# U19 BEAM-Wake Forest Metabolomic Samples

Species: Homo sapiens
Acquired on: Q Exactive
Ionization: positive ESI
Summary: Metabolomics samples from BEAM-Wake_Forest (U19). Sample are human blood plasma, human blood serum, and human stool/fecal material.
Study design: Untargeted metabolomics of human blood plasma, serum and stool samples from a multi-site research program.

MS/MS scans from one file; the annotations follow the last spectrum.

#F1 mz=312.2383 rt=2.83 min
120.0811	100
59.0496	82 = C3H7O+
103.0755	41 = C5H11O2+
295.2120	11 = C14H31O6+ loss of NH3
166.0865	9
117.0913	9 = C6H13O2+
161.1173	8 = C8H17O3+
121.0844	6
101.0600	3
219.1592	3
296.2158	3
104.0789	2
60.0529	2
57.0340	2
115.0756	2
244.9856	2
175.1329	2
202.0929	1
227.1324	1
99.0806	1
226.1245	1
60.0222	1
#F2 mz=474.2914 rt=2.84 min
103.0392	100 = C4H7O3+
89.0599	58 = C4H9O2+
133.0863	31 = C6H13O3+
59.0496	12 = C3H7O+
177.1126	12 = C8H17O4+
147.0655	9 = C6H11O4+
117.0551	8 = C5H9O3+
87.0442	8 = C4H7O2+
90.0634	6
94.0852	5
86.0601	5
311.2207	5
377.9427	5
160.9784	5
330.8936	5
129.9467	5
78.9424	5
74.0598	5
128.0564	4
#F3 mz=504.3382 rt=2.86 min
89.0598	100 = C4H9O2+
133.0863	54 = C6H13O3+
86.0966	18
177.1125	12 = C8H17O4+
87.0442	10 = C4H7O2+
59.0496	10 = C3H7O+
191.1281	6 = C9H19O4+
103.0757	5 = C5H11O2+
147.1018	5 = C7H15O3+
101.0598	5 = C5H9O2+
60.0447	4
289.9460	4
134.0896	4
113.9000	4
231.7406	4
112.9283	4
64.0787	3
55.9826	3
#F4 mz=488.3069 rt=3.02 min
103.0391	100 = C4H7O3+
255.1202	59
89.0598	47 = C4H9O2+
133.0864	28 = C6H13O3+
256.1238	18
117.0548	17 = C5H9O3+
59.0496	17 = C3H7O+
103.0755	13 = C5H11O2+
87.0442	13 = C4H7O2+
147.0655	11 = C6H11O4+
147.1019	10 = C7H15O3+
91.8902	9
91.8875	9
255.0585	8
104.0426	7
257.1268	6
191.1281	5 = C9H19O4+
485.5399	5
359.8994	5
350.1451	4
101.0598	4 = C5H9O2+
253.1548	4
#F5 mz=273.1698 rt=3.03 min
85.0285	100 = C4H5O2+
123.0807	86 = C8H11O+
151.0756	48
187.0969	42 = C9H15O4+ loss of C5H10O
169.0861	34 = C9H13O3+
255.1591	27 = C14H23O4+ loss of H2O
215.1278	23 = C11H19O4+ loss of C3H6O
95.0855	23 = C7H11+
233.0763	18
133.1014	15 = C10H13+
141.0914	14 = C8H13O2+
81.0701	13 = C6H9+
60.0812	13
105.0701	12 = C8H9+
251.0874	7
69.0703	7 = C5H9+
239.1273	6 = C13H19O4+ loss of CH6O
124.0842	6
151.1116	6 = C10H15O+
179.1074	6 = C11H15O2+ loss of C3H10O3
79.0545	5 = C6H7+
91.0545	5 = C7H7+
#F6 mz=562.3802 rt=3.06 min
89.0598	100 = C4H9O2+
133.0863	54 = C6H13O3+
59.0496	15 = C3H7O+
87.0441	12 = C4H7O2+
147.1018	10 = C7H15O3+
177.1127	8 = C8H17O4+
103.0755	8 = C5H11O2+
91.8891	5
101.0599	4 = C5H9O2+
90.0630	4
134.0896	3
385.7309	2
191.1281	2
73.0650	2
85.0650	2
387.2141	2
229.8588	2
401.3246	2
73.0288	2
535.5599	2
385.1097	2
131.0706	2
#F7 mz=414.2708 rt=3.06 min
103.0391	100 = C4H7O3+
59.0496	75 = C3H7O+
117.0548	70 = C5H9O3+
103.0755	18 = C5H11O2+
89.0598	18 = C4H9O2+
87.0442	11 = C4H7O2+
101.0599	7 = C5H9O2+
161.0808	6 = C7H13O4+
147.0653	5 = C6H11O4+
161.1175	5 = C8H17O3+
147.1019	4 = C7H15O3+
117.0912	4
133.0861	3
104.0425	3
223.1534	3
131.0705	2
111.0441	2
219.1225	2
60.0529	2
118.0578	2
311.2839	2
119.0705	2
#F8 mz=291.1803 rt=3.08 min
123.0807	100 = C8H11O+
187.0970	58 = C9H15O4+
255.1593	49 = C14H23O4+ loss of 2 H2O
151.0756	47 = C9H11O2+
169.0862	32
141.0914	23 = C8H13O2+
81.0701	23 = C6H9+
95.0856	22 = C7H11+
215.1284	10 = C11H19O4+ loss of C3H8O2
105.0701	10 = C8H9+
91.8878	9
273.1085	7
188.1008	7
124.0840	7
256.1626	6
133.1019	6 = C10H13+
152.0789	6
79.0544	5 = C6H7+
164.9207	5
101.0599	5 = C5H9O2+
273.1704	4 = C14H25O5+ loss of H2O
97.0648	4 = C6H9O+
#F9 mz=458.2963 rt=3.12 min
103.0391	100 = C4H7O3+
59.0496	53 = C3H7O+
117.0548	45 = C5H9O3+
89.0598	24 = C4H9O2+
87.0442	15 = C4H7O2+
103.0754	14 = C5H11O2+
161.0808	8 = C7H13O4+
133.0862	8 = C6H13O3+
147.0655	6 = C6H11O4+
147.1019	5 = C7H15O3+
101.0599	4 = C5H9O2+
104.0425	3
161.1172	3
60.0529	3
205.1080	3
263.8419	2
364.0849	2
189.8001	2
219.1234	2
277.7883	2
334.0408	2
66.9585	1
#F10 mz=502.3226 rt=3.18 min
103.0391	100 = C4H7O3+
59.0496	38 = C3H7O+
89.0598	28 = C4H9O2+
117.0549	22 = C5H9O3+
103.0755	15 = C5H11O2+
87.0441	12 = C4H7O2+
133.0862	11 = C6H13O3+
147.1019	11 = C7H15O3+
147.0657	8 = C6H11O4+
101.0598	7 = C5H9O2+
104.0425	6
205.1070	4 = C9H17O5+
224.0351	3
161.0811	3
191.1280	3
161.1169	2
489.6539	2
355.7224	2
377.1071	2
234.8157	2
131.0704	2
251.9427	2
#F11 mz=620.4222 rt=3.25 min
89.0598	100 = C4H9O2+
133.0863	60 = C6H13O3+
59.0497	17 = C3H7O+
147.1019	14 = C7H15O3+
87.0441	12 = C4H7O2+
103.0756	11 = C5H11O2+
177.1128	9 = C8H17O4+
259.0014	5
101.0599	5 = C5H9O2+
191.1284	5 = C9H19O4+
120.0811	5
90.0633	5
131.0708	4 = C6H11O3+
91.8892	3
134.0899	3
336.8830	2
59.0509	2
116.0558	2
114.1564	2
175.0969	2
128.0329	2
83.1193	2
#F12 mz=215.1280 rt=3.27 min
133.1016	100 = C10H13+ loss of CH6O4
215.1280	82 = C11H19O4+ precursor
151.1119	52 = C10H15O+ loss of CH2O2 + H2O
109.1015	21 = C8H13+
80.9480	19
91.0543	15 = C7H7+
161.0961	15 = C11H13O+ loss of 3 H2O
97.0649	14 = C6H9O+
197.1180	11 = C11H17O3+ loss of H2O
134.1050	11
123.0808	10
181.1226	10
107.0857	10 = C8H11+
81.0701	10 = C6H9+
184.1335	10
121.1015	10 = C9H13+ loss of C2H6O4
105.0700	10 = C8H9+
179.1070	9 = C11H15O2+ loss of 2 H2O
67.0546	9 = C5H7+
119.0857	8 = C9H11+ loss of C2H8O4
95.0856	8 = C7H11+
111.0807	7 = C7H11O+
#F13 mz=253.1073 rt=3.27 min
193.0866	100 = C11H13O3+ loss of C2H4O2
207.1020	16 = C12H15O3+ loss of CH2O2
194.0899	15
253.1072	13 = C13H17O5+ precursor
179.0705	7 = C10H11O3+ loss of C3H6O2
235.0966	7 = C13H15O4+ loss of H2O
157.0626	4
175.0757	3
123.0807	3
147.0809	3
137.0604	2
135.0811	2
165.0550	2
107.0857	2
195.1020	2
235.1333	1
177.0913	1
95.0855	1
119.0859	1
105.0700	1
169.0866	1
93.0699	1
#F14 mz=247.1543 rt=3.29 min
143.0706	100 = C7H11O3+
229.1436	61 = C12H21O4+ loss of H2O
69.0702	54 = C5H9+
125.0600	33 = C7H9O2+
161.0809	29 = C7H13O4+ loss of C5H10O
97.0649	13 = C6H9O+
115.0756	9 = C6H11O2+
230.1469	9
124.0872	9
144.0739	8
79.0544	6 = C6H7+
73.0651	4 = C4H9O+
211.1332	4
125.0964	3
70.0736	3
126.0634	3
147.1171	3
97.1013	2
193.1229	2
162.0842	2
189.1125	2
171.1016	1
#F15 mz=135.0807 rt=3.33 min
91.0543	100 = C7H7+ loss of C2H4O
72.0811	63
107.0858	45 = C8H11+ loss of CO
135.0807	42 = C9H11O+ precursor
91.8880	39
79.0545	31 = C6H7+ loss of C3H4O
109.0652	29 = C7H9O+ loss of C2H2
93.0700	27 = C7H9+ loss of C2H2O
83.9023	25
59.0496	24 = C3H7O+ loss of C6H4
68.9692	23
#F16 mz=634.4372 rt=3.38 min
89.0598	100 = C4H9O2+
133.0862	52 = C6H13O3+
59.0496	37 = C3H7O+
103.0755	24 = C5H11O2+
147.1019	22 = C7H15O3+
101.0598	12 = C5H9O2+
87.0441	10 = C4H7O2+
177.1125	8 = C8H17O4+
191.1284	6 = C9H19O4+
90.0631	5
134.0896	4
73.0287	4
131.0707	3
117.0548	3
205.1442	3
145.0862	2
129.0911	2
85.0649	2
148.1052	2
161.1171	2
87.0807	2
189.1122	2
#F17 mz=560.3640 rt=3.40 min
103.0391	100 = C4H7O3+
59.0496	41 = C3H7O+
89.0597	33 = C4H9O2+
117.0548	25 = C5H9O3+
87.0441	15 = C4H7O2+
103.0754	15 = C5H11O2+
133.0864	10 = C6H13O3+
147.0658	10 = C6H11O4+
147.1021	8 = C7H15O3+
161.1174	7 = C8H17O3+
205.1075	5 = C9H17O5+
407.0172	4
471.7216	4
314.2708	4
508.3149	4
210.2068	4
161.0812	3
138.9385	3
117.8435	3
101.0600	3
180.9651	3
97.9422	3
#F18 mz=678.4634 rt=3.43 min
89.0598	100 = C4H9O2+
133.0863	54 = C6H13O3+
59.0496	20 = C3H7O+
103.0755	14 = C5H11O2+
147.1018	14 = C7H15O3+
87.0443	9 = C4H7O2+
101.0601	9 = C5H9O2+
90.0632	7
177.1125	7 = C8H17O4+
131.0710	6 = C6H11O3+
191.1287	5 = C9H19O4+
145.0865	4 = C7H13O3+
85.0651	4
117.0549	3
535.0488	3
73.0652	3
305.0024	2
221.1384	2
209.0361	2
184.1824	2
124.8902	2
315.8871	2
#F19 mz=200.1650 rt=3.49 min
81.0701	100 = C6H9+
95.0856	90 = C7H11+
128.9510	75
85.0649	46 = C5H9O+
147.1171	44 = C11H15+ loss of 2 H2O + NH3
131.9746	42
67.0546	33 = C5H7+
128.1437	32
165.1276	31 = C11H17O+ loss of H2O + NH3
158.9611	28
146.9614	28
71.0495	24 = C4H7O+
115.9795	23
159.9693	21
69.0702	19 = C5H9+
183.1383	18 = C11H19O2+ loss of NH3
119.0859	17 = C9H11+ loss of C2H11NO2
135.9458	17
88.9685	16
105.0700	16 = C8H9+ loss of C3H13NO2
123.0806	16 = C8H11O+ loss of C3H11NO
114.9719	15
#F20 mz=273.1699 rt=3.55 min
123.0807	100 = C8H11O+
255.1587	73 = C14H23O4+ loss of H2O
187.0968	61 = C9H15O4+ loss of C5H10O
151.0757	40
169.0861	33 = C9H13O3+
141.0914	27 = C8H13O2+
95.0856	26 = C7H11+
81.0701	24 = C6H9+
256.1626	14
90.9766	14
80.9480	13
69.0703	12 = C5H9+
91.8883	8
273.1689	8 = C14H25O5+ precursor
137.0965	8 = C9H13O+
105.0700	7 = C8H9+
227.0813	7
133.1021	7 = C10H13+
269.7659	7
124.0841	6
109.1011	6 = C8H13+
111.0807	6 = C7H11O+
#F21 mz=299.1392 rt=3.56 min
299.1390	100 = C17H19N2O3+ precursor
207.1020	50 = C12H15O3+ loss of C5H4N2
265.1433	26
164.9206	14
85.0286	13 = C4H5O2+
99.0442	10 = C5H7O2+
165.0912	7 = C10H13O2+
271.1438	6 = C16H19N2O2+ loss of CO
283.1907	6
133.1016	4 = C10H13+
81.0702	4 = C6H9+
255.1496	4 = C16H19N2O+ loss of CO2
239.1180	4 = C15H15N2O+ loss of C2H4O2
215.1275	4
211.1233	3 = C14H15N2+ loss of C3H4O3
89.0597	3
257.1279	3
121.1013	3 = C9H13+
213.1349	3
191.1068	3 = C12H15O2+
240.1254	3
205.1225	3 = C13H17O2+ loss of C4H2N2O
#F22 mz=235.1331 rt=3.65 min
195.1022	100 = C11H15O3+ loss of C3H4
135.0808	37 = C9H11O+
177.0910	12 = C11H13O2+ loss of C3H6O
167.0708	7 = C9H11O3+ loss of C5H8
59.0497	6 = C3H7O+
91.8889	6
191.1071	5 = C12H15O2+ loss of C2H4O
193.0867	5 = C11H13O3+ loss of C3H6
107.0493	5 = C7H7O+
135.1172	5 = C10H15+
147.0809	5 = C10H11O+ loss of C4H8O2
123.0807	5 = C8H11O+
121.1015	5 = C9H13+
90.9767	4
179.1073	4 = C11H15O2+ loss of C3H4O
235.1320	4 = C14H19O3+ precursor
149.0964	4
86.0966	4
175.1121	4
119.0858	3
97.0649	3
126.1279	3
#F23 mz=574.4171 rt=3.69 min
59.0496	100 = C3H7O+
103.0755	54 = C5H11O2+
89.0598	48 = C4H9O2+
147.1019	22 = C7H15O3+
161.1174	14 = C8H17O3+
101.0598	14 = C5H9O2+
133.0863	11 = C6H13O3+
117.0913	9 = C6H13O2+
117.0549	9 = C5H9O3+
87.0441	8 = C4H7O2+
131.0706	8 = C6H11O3+
57.0340	4 = C3H5O+
60.0529	4
87.0806	4 = C5H11O+
205.1438	4
219.1596	3
73.0651	3
115.0756	3
91.8896	3
191.1286	2
90.0631	2
101.0963	2
#F24 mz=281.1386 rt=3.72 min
179.0706	100 = C10H11O3+
221.1174	85 = C13H17O3+ loss of C2H4O2
207.1020	42 = C12H15O3+ loss of C3H6O2
263.1279	41 = C15H19O4+ loss of H2O
165.0549	32 = C9H9O3+
249.1125	30 = C14H17O4+ loss of CH4O
167.0705	16 = C9H11O3+
225.0760	14 = C11H13O5+ loss of C4H8
222.1206	13
239.1283	13 = C13H19O4+ loss of C2H2O
281.1378	12 = C15H21O5+ precursor
153.0549	11 = C8H9O3+
193.0501	11 = C10H9O4+ loss of C5H12O
203.1075	11 = C13H15O2+ loss of C2H6O3
189.0915	10 = C12H13O2+ loss of C3H8O3
149.0962	8 = C10H13O+
180.0739	8
231.1017	8 = C14H15O3+ loss of CH6O2
147.0444	6 = C9H7O2+
225.1124	6 = C12H17O4+ loss of C3H4O
250.1161	6
264.1310	6
#F25 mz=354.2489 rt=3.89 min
59.0496	100 = C3H7O+
89.0598	45 = C4H9O2+
159.1383	25 = C9H19O2+
319.1501	25
57.0705	19 = C4H9+
115.1122	17 = C7H15O+
103.0756	17 = C5H11O2+
90.9768	17
103.0392	16 = C4H7O3+
145.1226	13 = C8H17O2+
82.9451	12
91.8889	11
80.9481	10
147.0652	10 = C6H11O4+
308.9004	9
117.0551	8 = C5H9O3+
337.2219	8 = C16H33O7+ loss of NH3
223.1187	8 = C9H19O6+
245.0701	7
191.1537	7
297.1682	7
331.1415	7

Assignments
F1 (312.2383): The ion is C14H34NO6+. Class: Organooxygen compounds. Confidence 1.00.
F2 (474.2914): C20H44NO11+; most likely C20H40O11 as [M+NH4]+. No structure assigned.
Ranked candidates for C20H40O11 [M+NH4]+: COCCOCCOCCOCCOCCOCCOCCOCCOCC(=O)OC 16%; CCOC(=O)COCCOCCOCCOCCOCCOCCOCCOCCO (in silico) 6%; COC(=O)CCOCCOCCOCCOCCOCCOCCOCCOCCO 3%; other 75%
F3 (504.3382): C22H50NO11+; most likely C22H46O11 as [M+NH4]+. No structure assigned. Class: Organooxygen compounds.
Ranked candidates for C22H46O11 [M+NH4]+: CC(O)COC(C)COCCOCCOCCOCCOCCOCCOCCOCCO (in silico) 8%; COCCOCCOCCOCCOCCOCCOCCOCCOCCOCCOC 8%; COCCOCCOCCOCCOCCOCCOCCOCCOCCOCCCO 3%; other 81%
F4 (488.3069): C21H46NO11+; most likely C21H42O11 as [M+NH4]+. No structure assigned. Class: Carboxylic acids and derivatives.
Ranked candidates for C21H42O11 [M+NH4]+: CCOC(=O)COCCOCCOCCOCCOCCOCCOCCOCCOC 10%; CCOCCOCCOCCOCCOCCOCCOCCOCCOCC(=O)OC 5%; CC(C)(C)OC(=O)COCCOCCOCCOCCOCCOCCOCCOCO (in silico) 4%; other 81%
F5 (273.1698): The ion is C14H25O5+. Confidence 0.99.
F6 (562.3802): C25H56NO12+; most likely C25H52O12 as [M+NH4]+. No structure assigned. Class: Organooxygen compounds. Confidence 0.98.
Ranked candidates for C25H52O12 [M+NH4]+: CC(C)OCCOCCOCCOCCOCCOCCOCCOCCOCCOCCOCCO 6%; CCOCCOCCOCCOCCOCCOCCOCCOCCOCCOCCOCCOC 5%; CC(COCCOCCOCCOCCOCCO)OCC(C)OCC(C)OCCOCCOCCO (in silico) 4%; other 85%
F7 (414.2708): C18H40NO9+; most likely C18H36O9 as [M+NH4]+. No structure assigned. Class: Carboxylic acids and derivatives. Confidence 0.99.
Ranked candidates for C18H36O9 [M+NH4]+: COC(=O)COCCOCCOCCOCCOCCOCCOC(C)C 24%; COCCOCCOCCOCCOCCOCCOCC(=O)OC(C)C (in silico) 3%; other 73%
F8 (291.1803): C14H27O6+; most likely C14H26O6 as [M+H]+. No structure assigned. Confidence 0.97.
F9 (458.2963): C20H44NO10+; most likely C20H40O10 as [M+NH4]+. No structure assigned. Class: Carboxylic acids and derivatives.
Ranked candidates for C20H40O10 [M+NH4]+: COC(=O)COCCOCCOCCOCCOCCOCCOCCOC(C)C 18%; CC(C)(C)OC(=O)COCCOCCOCCOCCOCCOCCOCCO 3%; COCCOCCOCCOCCOCCOCCOCCOCC(=O)OC(C)C (in silico) 3%; other 76%
F10 (502.3226): C22H48NO11+; most likely C22H44O11 as [M+NH4]+. No structure assigned. Confidence 0.95.
Ranked candidates for C22H44O11 [M+NH4]+: CC(C)(C)OC(=O)COCCOCCOCCOCCOCCOCCOCCOCCO 34%; COCCOCCOCCOCCOCCOCCOCCOCCOCC(=O)OC(C)C (in silico) 6%; other 60%
F11 (620.4222): C28H62NO13+; most likely C28H58O13 as [M+NH4]+. No structure assigned. Class: Organooxygen compounds.
F12 (215.1280): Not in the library, but it fragments like Dodecanedioic acid (O=C(O)CCCCCCCCCCC(=O)O) offset by -16.0313 = -CH4. Formula C11H18O4, [M+H]+. The scaffold is a hypothesis.
F13 (253.1073): C13H17O5+; most likely C13H16O5 as [M+H]+. No structure assigned.
F14 (247.1543): C12H23O5+; most likely C12H22O5 as [M+H]+. No structure assigned. Class: Hydroxy acids and derivatives. Confidence 0.99.
Ranked candidates for C12H22O5 [M+H]+: CC(C)(CO)COC(=O)CCCCCC(=O)O (in silico) 15%; 7-(5-hydroxypentoxy)-7-oxoheptanoic acid, O=C(O)CCCCCC(=O)OCCCCCO 14%; other 71%
F15 (135.0807): C9H11O+; most likely C9H10O as [M+H]+. No structure assigned. Confidence 0.95.
Ranked candidates for C9H10O [M+H]+: Hydrocinnamaldehyde, O=CCCc1ccccc1 28%; Cinnamic alcohol, OCC=Cc1ccccc1 4%; 3-cyclohexa-2,4-dien-1-ylprop-2-enal, O=CC=CC1C=CC=CC1 3%; other 65%
F16 (634.4372): C29H64NO13+; most likely C29H60O13 as [M+NH4]+. No structure assigned. Class: Organooxygen compounds. Confidence 0.94.
F17 (560.3640): C25H54NO12+; most likely C25H50O12 as [M+NH4]+. No structure assigned.
Ranked candidates for C25H50O12 [M+NH4]+: COCCOCCOCCOCCOCCOCCOCCOCCOCCOCC(=O)OC(C)(C)C 45%; CCCCOCCOCCOCCOCCOCCOCCOCCOCCOCCOCC(=O)OC 6%; other 49%
F18 (678.4634): C31H68NO14+; most likely C31H64O14 as [M+NH4]+. No structure assigned. Class: Organooxygen compounds.
F19 (200.1650): The ion is C11H22NO2+.
F20 (273.1699): The ion is C14H25O5+.
F21 (299.1392): The ion is C17H19N2O3+. Confidence 0.92.
F22 (235.1331): The ion is C14H19O3+. Confidence 0.99.
F23 (574.4171): C27H60NO11+; most likely C27H56O11 as [M+NH4]+. No structure assigned. Class: Organooxygen compounds. Confidence 0.95.
F24 (281.1386): The ion is C15H21O5+.
F25 (354.2489): C16H36NO7+; most likely C16H32O7 as [M+NH4]+. No structure assigned. Class: Carboxylic acids and derivatives. Confidence 0.95.
